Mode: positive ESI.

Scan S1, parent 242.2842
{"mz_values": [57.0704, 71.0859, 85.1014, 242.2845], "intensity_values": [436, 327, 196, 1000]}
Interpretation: Composition C16H36N+; not identified further. Retention 271 s.
Annotated peaks: 242.2845 = C16H36N+ (precursor); 85.1014 = C6H13+; 71.0859 = C5H11+; 57.0704 = C4H9+

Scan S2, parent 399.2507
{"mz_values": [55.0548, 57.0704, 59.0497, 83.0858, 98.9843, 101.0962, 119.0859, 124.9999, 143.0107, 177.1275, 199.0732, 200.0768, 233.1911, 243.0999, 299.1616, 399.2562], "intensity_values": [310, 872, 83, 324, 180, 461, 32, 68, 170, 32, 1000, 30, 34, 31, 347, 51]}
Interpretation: Best structure, with high confidence: Tri(butoxyethyl)phosphate, CCCCOCCOP(=O)(OCCOCCCC)OCCOCCCC (C18H39O7P, [M+H]+). Retention 272 s.
Annotated peaks: 299.1616 = C12H28O6P+ (piece *OP(=O)(OCCOCCCC)OCCOCCCC); 199.0732 = C6H16O5P+; 143.0107 = C2H8O5P+; 124.9999 = C2H6O4P+; 101.0962 = C6H13O+ (piece *CCOCCCC); 98.9843 = H4O4P+; 83.0858 = C6H11+; 59.0497 = C3H7O+; 57.0704 = C4H9+ (piece *CCCC); 55.0548 = C4H7+
Possible structures for C18H39O7P [M+H]+ (probability): Tri(butoxyethyl)phosphate, CCCCOCCOP(=O)(OCCOCCCC)OCCOCCCC, p=0.97; none of these, p=0.03

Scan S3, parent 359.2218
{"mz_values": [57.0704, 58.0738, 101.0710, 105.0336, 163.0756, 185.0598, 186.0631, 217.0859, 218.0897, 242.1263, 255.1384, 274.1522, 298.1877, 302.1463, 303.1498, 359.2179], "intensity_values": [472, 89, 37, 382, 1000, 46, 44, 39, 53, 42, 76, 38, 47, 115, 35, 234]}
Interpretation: Composition C22H31O4+; not identified further. Retention 273 s.
Annotated peaks: 359.2179 = C22H31O4+ (precursor); 255.1384 = C17H19O2+; 185.0598 = C12H9O2+; 163.0756 = C10H11O2+; 105.0336 = C7H5O+; 57.0704 = C4H9+

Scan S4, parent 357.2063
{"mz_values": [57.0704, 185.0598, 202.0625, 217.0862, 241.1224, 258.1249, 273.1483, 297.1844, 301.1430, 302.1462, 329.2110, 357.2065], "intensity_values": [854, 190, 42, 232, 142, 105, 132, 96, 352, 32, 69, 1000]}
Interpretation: Composition C22H29O4+; not identified further. Retention 273 s.
Annotated peaks: 357.2065 = C22H29O4+ (precursor); 329.2110 = C21H29O3+ (loss of CO); 301.1430 = C18H21O4+ (loss of C4H8); 297.1844 = C20H25O2+ (loss of C2H4O2); 273.1483 = C17H21O3+ (loss of C5H8O); 258.1249 = C16H18O3+•; 241.1224 = C16H17O2+; 217.0862 = C13H13O3+; 185.0598 = C12H9O2+; 57.0704 = C4H9+

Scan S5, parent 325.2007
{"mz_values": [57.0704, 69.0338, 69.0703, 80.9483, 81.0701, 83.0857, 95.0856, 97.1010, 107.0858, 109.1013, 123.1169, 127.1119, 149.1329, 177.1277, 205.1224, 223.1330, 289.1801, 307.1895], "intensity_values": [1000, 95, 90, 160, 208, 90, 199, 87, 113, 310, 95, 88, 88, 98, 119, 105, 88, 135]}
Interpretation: Composition C18H29O5+; not identified further. Retention 275 s.
Annotated peaks: 307.1895 = C18H27O4+ (loss of H2O); 289.1801 = C18H25O3+ (loss of 2 H2O); 223.1330 = C13H19O3+; 205.1224 = C13H17O2+; 177.1277 = C12H17O+; 149.1329 = C11H17+; 127.1119 = C8H15O+; 123.1169 = C9H15+; 109.1013 = C8H13+; 107.0858 = C8H11+; 97.1010 = C7H13+; 95.0856 = C7H11+; 83.0857 = C6H11+; 81.0701 = C6H9+; 69.0703 = C5H9+; 69.0338 = C4H5O+; 57.0704 = C4H9+

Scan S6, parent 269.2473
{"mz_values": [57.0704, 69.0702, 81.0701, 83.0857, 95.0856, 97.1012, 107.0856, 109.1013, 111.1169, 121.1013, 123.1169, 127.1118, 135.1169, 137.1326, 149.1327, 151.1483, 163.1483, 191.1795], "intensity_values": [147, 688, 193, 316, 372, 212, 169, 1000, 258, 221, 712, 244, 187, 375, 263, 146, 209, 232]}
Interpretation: Ion C17H33O2+, likely [M+H]+ of C17H32O2; structure open. Retention 276 s.
Annotated peaks: 191.1795 = C14H23+ (loss of C3H10O2); 151.1483 = C11H19+; 137.1326 = C10H17+; 135.1169 = C10H15+; 127.1118 = C8H15O+; 123.1169 = C9H15+; 121.1013 = C9H13+; 111.1169 = C8H15+; 109.1013 = C8H13+; 107.0856 = C8H11+; 97.1012 = C7H13+; 95.0856 = C7H11+; 83.0857 = C6H11+; 81.0701 = C6H9+; 69.0702 = C5H9+; 57.0704 = C4H9+
Possible structures for C17H32O2 [M+H]+ (probability): CC(O)CC1C(C)(O)CCC2C(C)(C)CCCC21C, p=0.16; none of these, p=0.84

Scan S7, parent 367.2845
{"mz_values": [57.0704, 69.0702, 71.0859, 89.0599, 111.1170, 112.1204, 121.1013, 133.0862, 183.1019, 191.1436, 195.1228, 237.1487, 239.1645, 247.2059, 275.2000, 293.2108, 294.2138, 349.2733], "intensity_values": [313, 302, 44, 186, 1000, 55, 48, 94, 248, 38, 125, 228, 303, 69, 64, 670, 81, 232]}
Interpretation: Composition C22H39O4+; not identified further. Retention 279 s.
Annotated peaks: 349.2733 = C22H37O3+ (loss of H2O); 293.2108 = C18H29O3+ (loss of C4H10O); 247.2059 = C17H27O+; 239.1645 = C14H23O3+; 237.1487 = C14H21O3+; 183.1019 = C10H15O3+; 121.1013 = C9H13+; 111.1170 = C8H15+; 71.0859 = C5H11+; 69.0702 = C5H9+; 57.0704 = C4H9+

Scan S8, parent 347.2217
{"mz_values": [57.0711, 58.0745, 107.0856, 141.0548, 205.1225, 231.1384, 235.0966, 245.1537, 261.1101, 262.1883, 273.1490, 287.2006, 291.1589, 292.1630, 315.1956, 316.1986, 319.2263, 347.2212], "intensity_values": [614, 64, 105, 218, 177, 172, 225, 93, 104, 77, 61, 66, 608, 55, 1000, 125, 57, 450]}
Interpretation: Ion C21H31O4+, likely [M+H]+ of C21H30O4; structure open. Retention 280 s.
Annotated peaks: 347.2212 = C21H31O4+ (precursor); 319.2263 = C20H31O3+ (loss of CO); 315.1956 = C20H27O3+ (loss of CH4O); 291.1589 = C17H23O4+ (loss of C4H8); 287.2006 = C19H27O2+ (loss of C2H4O2); 273.1490 = C17H21O3+ (loss of C4H10O); 245.1537 = C16H21O2+; 235.0966 = C13H15O4+; 231.1384 = C15H19O2+; 205.1225 = C13H17O2+; 141.0548 = C7H9O3+; 107.0856 = C8H11+

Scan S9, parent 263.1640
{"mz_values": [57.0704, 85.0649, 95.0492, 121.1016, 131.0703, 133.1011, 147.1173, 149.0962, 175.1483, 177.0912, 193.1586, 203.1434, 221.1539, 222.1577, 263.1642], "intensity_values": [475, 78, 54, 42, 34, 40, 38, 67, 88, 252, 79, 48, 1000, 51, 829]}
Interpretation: Composition C16H23O3+; not identified further. Retention 280 s.
Annotated peaks: 263.1642 = C16H23O3+ (precursor); 221.1539 = C14H21O2+ (loss of C2H2O); 203.1434 = C14H19O+ (loss of C2H4O2); 193.1586 = C13H21O+ (loss of C3H2O2); 177.0912 = C11H13O2+ (loss of C5H10O); 175.1483 = C13H19+ (loss of C3H4O3); 149.0962 = C10H13O+; 121.1016 = C9H13+; 95.0492 = C6H7O+; 85.0649 = C5H9O+; 57.0704 = C4H9+

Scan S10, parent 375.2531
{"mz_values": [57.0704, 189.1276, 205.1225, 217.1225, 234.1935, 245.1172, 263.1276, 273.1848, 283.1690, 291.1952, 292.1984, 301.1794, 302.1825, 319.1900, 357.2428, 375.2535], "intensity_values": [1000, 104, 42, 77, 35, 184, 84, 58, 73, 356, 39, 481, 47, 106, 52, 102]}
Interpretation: Composition C23H35O4+; not identified further. Retention 281 s.
Annotated peaks: 375.2535 = C23H35O4+ (precursor); 357.2428 = C23H33O3+ (loss of H2O); 319.1900 = C19H27O4+ (loss of C4H8); 301.1794 = C19H25O3+ (loss of C4H10O); 291.1952 = C18H27O3+ (loss of C5H8O); 273.1848 = C18H25O2+; 263.1276 = C15H19O4+; 245.1172 = C15H17O3+; 217.1225 = C14H17O2+; 205.1225 = C13H17O2+; 189.1276 = C13H17O+; 57.0704 = C4H9+

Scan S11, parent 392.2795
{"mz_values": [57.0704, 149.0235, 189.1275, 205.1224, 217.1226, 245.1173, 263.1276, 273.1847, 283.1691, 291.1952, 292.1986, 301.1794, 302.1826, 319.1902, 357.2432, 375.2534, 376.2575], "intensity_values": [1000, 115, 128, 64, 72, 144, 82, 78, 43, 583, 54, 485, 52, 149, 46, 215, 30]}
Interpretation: Ion C23H38NO4+, likely [M+NH4]+ of C23H34O4; structure open. Retention 281 s.
Annotated peaks: 375.2534 = C23H35O4+ (loss of NH3); 357.2432 = C23H33O3+ (loss of H2O + NH3); 319.1902 = C19H27O4+ (loss of C4H11N); 291.1952 = C18H27O3+; 273.1847 = C18H25O2+; 263.1276 = C15H19O4+; 217.1226 = C14H17O2+; 205.1224 = C13H17O2+; 189.1275 = C13H17O+; 149.0235 = C8H5O3+; 57.0704 = C4H9+

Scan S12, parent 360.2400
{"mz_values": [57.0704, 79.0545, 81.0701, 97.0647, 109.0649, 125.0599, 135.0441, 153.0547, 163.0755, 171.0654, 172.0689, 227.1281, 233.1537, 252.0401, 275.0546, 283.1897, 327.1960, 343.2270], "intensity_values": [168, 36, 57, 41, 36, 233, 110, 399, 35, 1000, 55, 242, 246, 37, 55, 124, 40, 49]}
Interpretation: Ion C18H34NO6+, likely [M+NH4]+ of C18H30O6; structure open. Retention 281 s.
Annotated peaks: 283.1897 = C16H27O4+ (loss of C2H7NO2); 233.1537 = C15H21O2+; 227.1281 = C12H19O4+; 171.0654 = C8H11O4+; 153.0547 = C8H9O3+; 135.0441 = C8H7O2+; 125.0599 = C7H9O2+; 97.0647 = C6H9O+; 81.0701 = C6H9+; 57.0704 = C4H9+

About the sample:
Source given for the study: environmental samples
Instrument: Q Exactive
Preparation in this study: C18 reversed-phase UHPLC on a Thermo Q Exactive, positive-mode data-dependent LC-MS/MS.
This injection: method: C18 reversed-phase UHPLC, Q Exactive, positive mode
Study: EMP 500 Metabolomics
Keywords: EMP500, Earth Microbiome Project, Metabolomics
